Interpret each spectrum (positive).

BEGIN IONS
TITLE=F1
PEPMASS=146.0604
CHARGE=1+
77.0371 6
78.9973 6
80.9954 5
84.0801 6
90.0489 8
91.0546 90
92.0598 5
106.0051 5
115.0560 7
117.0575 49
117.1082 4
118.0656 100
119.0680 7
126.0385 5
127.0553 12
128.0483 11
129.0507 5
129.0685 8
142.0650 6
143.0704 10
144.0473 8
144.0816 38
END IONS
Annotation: Composition C9H8NO+; not identified further. Class: Indoles and derivatives. It comes off at 1.9 min.
Annotated peaks: 118.0656: C8H8N+ loss of CO; 117.0575: C8H7N+•; 91.0546: C7H7+ loss of C2HNO

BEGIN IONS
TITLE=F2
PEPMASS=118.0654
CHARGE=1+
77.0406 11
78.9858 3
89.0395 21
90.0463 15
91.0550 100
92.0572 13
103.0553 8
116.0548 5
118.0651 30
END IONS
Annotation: Composition C8H8N+; not identified further. It comes off at 2.0 min.
Annotated peaks: 118.0651: C8H8N+ precursor; 91.0550: C7H7+ loss of HCN; 90.0463: C7H6+•; 89.0395: C7H5+ loss of CH3N

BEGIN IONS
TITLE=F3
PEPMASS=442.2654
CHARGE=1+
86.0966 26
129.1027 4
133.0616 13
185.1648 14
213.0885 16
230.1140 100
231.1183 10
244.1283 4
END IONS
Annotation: Ion C20H36N5O6+, likely [M+H]+ of C20H35N5O6; structure open. It comes off at 2.1 min.
Candidates for C20H35N5O6 [M+H]+, with the chance of each: CCC(C)C(N)C(=O)NC(C(=O)N1CCCC1C(=O)NC(CC(N)=O)C(=O)O)C(C)C (in silico) 0.10; CC(C)CC(N)C(=O)NC(C(=O)N1CCCC1C(=O)NC(CC(N)=O)C(=O)O)C(C)C (in silico) 0.07; something else 0.83
Annotated peaks: 244.1283: C10H18N3O4+; 230.1140: C9H16N3O4+; 213.0885: C12H11N3O+•; 185.1648: C10H21N2O+; 133.0616: C4H9N2O3+; 86.0966: C5H12N+

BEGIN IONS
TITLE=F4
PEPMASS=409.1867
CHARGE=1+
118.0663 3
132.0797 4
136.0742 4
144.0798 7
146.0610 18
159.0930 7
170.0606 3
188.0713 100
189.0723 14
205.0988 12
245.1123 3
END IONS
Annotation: Composition C22H25N4O4+; not identified further. Class: Indoles and derivatives. It comes off at 2.0 min.
Candidates for C11H12N2O2 [2M+H]+, with the chance of each: Tryptophan, NC(Cc1c[nH]c2ccccc12)C(=O)O 0.30; something else 0.70
Annotated peaks: 188.0713: C11H10NO2+; 146.0610: C9H8NO+; 144.0798: C10H10N+

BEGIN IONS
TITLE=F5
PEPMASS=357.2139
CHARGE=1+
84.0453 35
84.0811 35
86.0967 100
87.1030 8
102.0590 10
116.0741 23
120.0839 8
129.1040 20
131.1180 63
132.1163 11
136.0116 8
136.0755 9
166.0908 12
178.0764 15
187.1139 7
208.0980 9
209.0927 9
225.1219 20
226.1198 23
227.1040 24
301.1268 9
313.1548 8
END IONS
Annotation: Ion C16H29N4O5+, likely [M+H]+ of C16H28N4O5; structure open. Class: Carboxylic acids and derivatives. It comes off at 2.0 min.
Annotated peaks: 227.1040: C13H13N3O+•; 209.0927: C10H13N2O3+; 208.0980: C11H14NO3+; 136.0755: C8H10NO+; 131.1180: C6H15N2O+; 86.0967: C5H12N+; 84.0811: C5H10N+; 84.0453: C4H6NO+

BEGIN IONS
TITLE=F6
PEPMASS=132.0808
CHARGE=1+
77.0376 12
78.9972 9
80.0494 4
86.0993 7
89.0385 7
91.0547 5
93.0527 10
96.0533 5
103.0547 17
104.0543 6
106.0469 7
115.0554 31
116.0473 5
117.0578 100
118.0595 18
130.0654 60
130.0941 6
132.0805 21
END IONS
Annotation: Composition C9H10N+; not identified further. May be an in-source fragment. It comes off at 2.0 min.
Annotated peaks: 132.0805: C9H10N+ precursor; 117.0578: C8H7N+•; 103.0547: C8H7+ loss of CH3N; 91.0547: C7H7+ loss of C2H3N; 89.0385: C7H5+ loss of C2H5N; 80.0494: C5H6N+ loss of C4H4; 77.0376: C6H5+ loss of C3H5N

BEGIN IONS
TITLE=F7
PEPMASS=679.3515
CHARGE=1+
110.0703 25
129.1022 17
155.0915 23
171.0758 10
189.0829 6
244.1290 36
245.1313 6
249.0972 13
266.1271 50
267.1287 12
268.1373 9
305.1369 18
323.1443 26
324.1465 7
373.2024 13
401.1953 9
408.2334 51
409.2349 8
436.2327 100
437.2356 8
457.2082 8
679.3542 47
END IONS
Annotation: Ion C29H47N10O9+, likely [M+H]+ of C29H46N10O9; structure open. Class: Polypeptides. It comes off at 2.2 min.
Candidates for C29H46N10O9 [M+H]+, with the chance of each: CC(C)CC(NC(=O)CNC(=O)C(CCC(N)=O)NC(=O)C(N)Cc1cnc[nH]1)C(=O)N1CCCC1C(=O)NC(CCC(N)=O)C(=O)O 0.46; CCC(C)C(NC(=O)CNC(=O)C(CCC(N)=O)NC(=O)C(N)Cc1cnc[nH]1)C(=O)N1CCCC1C(=O)NC(CCC(N)=O)C(=O)O (in silico) 0.05; something else 0.49
Annotated peaks: 679.3542: C29H47N10O9+ precursor; 457.2082: C23H29N4O6+; 244.1290: C10H18N3O4+; 171.0758: C7H11N2O3+; 129.1022: C6H13N2O+; 110.0703: C5H8N3+

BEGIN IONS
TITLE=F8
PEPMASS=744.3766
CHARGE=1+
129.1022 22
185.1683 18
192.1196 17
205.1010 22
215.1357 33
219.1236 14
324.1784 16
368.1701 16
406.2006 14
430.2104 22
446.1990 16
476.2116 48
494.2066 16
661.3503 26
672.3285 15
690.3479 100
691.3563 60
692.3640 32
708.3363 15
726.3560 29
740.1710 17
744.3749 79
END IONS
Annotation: Formula only (level 4): C42H46FN9O3, [M+H]+. It comes off at 2.0 min.
Annotated peaks: 744.3749: C42H47FN9O3+ precursor; 708.3363: C42H41FN8O2+•; 691.3563: C42H42FN9+•; 690.3479: C42H41FN9+ loss of 3 H2O; 672.3285: C42H40N8O+•; 324.1784: C13H22N7O3+; 219.1236: C11H15N4O+; 129.1022: C6H13N2O+

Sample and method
Organism: Cutibacterium acnes
Acquired on: maXis
Preparation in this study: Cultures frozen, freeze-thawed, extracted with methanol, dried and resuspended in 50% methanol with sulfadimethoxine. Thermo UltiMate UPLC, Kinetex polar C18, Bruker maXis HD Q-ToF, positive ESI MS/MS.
This injection: extract: methanol; time: 72 h anaerobic incubation; strain: Propionibacterium acnes HL005PA2; method: polar C18 reverse phase, positive ESI, maXis Q-ToF; medium: reinforced clostridial medium with bile salts; material: bacterial culture
Title: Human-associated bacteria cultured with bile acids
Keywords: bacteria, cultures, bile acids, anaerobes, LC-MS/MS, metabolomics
